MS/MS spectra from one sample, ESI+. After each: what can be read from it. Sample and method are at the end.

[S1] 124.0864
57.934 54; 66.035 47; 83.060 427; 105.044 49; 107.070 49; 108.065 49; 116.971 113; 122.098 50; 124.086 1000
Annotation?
Fragments: 83.060 C4H7N2+, 66.035 C4H4N+. Composition C6H10N3+; not identified further. tR 12.2 min.

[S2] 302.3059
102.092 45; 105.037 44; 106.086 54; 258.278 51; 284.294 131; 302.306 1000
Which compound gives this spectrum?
Peaks explained: 284.294 C18H38NO+, 258.278 C16H36NO+, 106.086 C4H12NO2+. C18H40NO2+; most likely C18H39NO2 as [M+H]+. No structure assigned. tR 6.0 min.
Possible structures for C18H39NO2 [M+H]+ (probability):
  0.47 2,2'-(Tetradecylimino)diethanol, CCCCCCCCCCCCCCN(CCO)CCO
  0.53 other

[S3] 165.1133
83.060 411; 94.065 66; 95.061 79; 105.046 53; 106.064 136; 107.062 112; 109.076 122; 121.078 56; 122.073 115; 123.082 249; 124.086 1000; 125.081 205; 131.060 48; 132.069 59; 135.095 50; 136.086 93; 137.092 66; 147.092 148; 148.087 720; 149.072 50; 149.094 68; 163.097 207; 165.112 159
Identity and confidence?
Main product ions: 148.087 C8H10N3+, 124.086 C6H10N3+, 83.060 C4H7N2+. Tentative composition C8H13N4+. tR 12.2 min.

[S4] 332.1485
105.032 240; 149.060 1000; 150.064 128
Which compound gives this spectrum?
Fragment formulas: 149.060 C9H9O2+, 105.032 C7H5O+. C18H18O5, seen as [M+NH4]+; assigned to Diethylene glycol dibenzoate, O=C(OCCOCCOC(=O)c1ccccc1)c1ccccc1. Likely class: Benzene and substituted derivatives. tR 4.8 min.
Possible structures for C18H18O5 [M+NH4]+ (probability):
  0.97 Diethylene glycol dibenzoate, O=C(OCCOCCOC(=O)c1ccccc1)c1ccccc1
  0.03 other

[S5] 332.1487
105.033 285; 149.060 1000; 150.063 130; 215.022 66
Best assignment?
Fragment formulas: 149.060 C9H9O2+, 105.033 C7H5O+. C18H18O5, seen as [M+NH4]+; assigned to Diethylene glycol dibenzoate, O=C(OCCOCCOC(=O)c1ccccc1)c1ccccc1. Likely class: Benzene and substituted derivatives. tR 3.3 min.
Possible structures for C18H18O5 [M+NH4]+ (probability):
  0.97 Diethylene glycol dibenzoate, O=C(OCCOCCOC(=O)c1ccccc1)c1ccccc1
  0.03 other

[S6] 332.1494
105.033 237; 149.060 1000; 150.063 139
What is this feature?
Fragments: 149.060 C9H9O2+, 105.033 C7H5O+. C18H18O5, seen as [M+NH4]+; assigned to Diethylene glycol dibenzoate, O=C(OCCOCCOC(=O)c1ccccc1)c1ccccc1. Likely class: Benzene and substituted derivatives. tR 4.8 min.
Possible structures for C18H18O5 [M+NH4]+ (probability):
  0.97 Diethylene glycol dibenzoate, O=C(OCCOCCOC(=O)c1ccccc1)c1ccccc1
  0.03 other

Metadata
Acquired on: maXis
Method: C18 RP-UPLC maXis Impact positive mode
Run type: blank
Keywords: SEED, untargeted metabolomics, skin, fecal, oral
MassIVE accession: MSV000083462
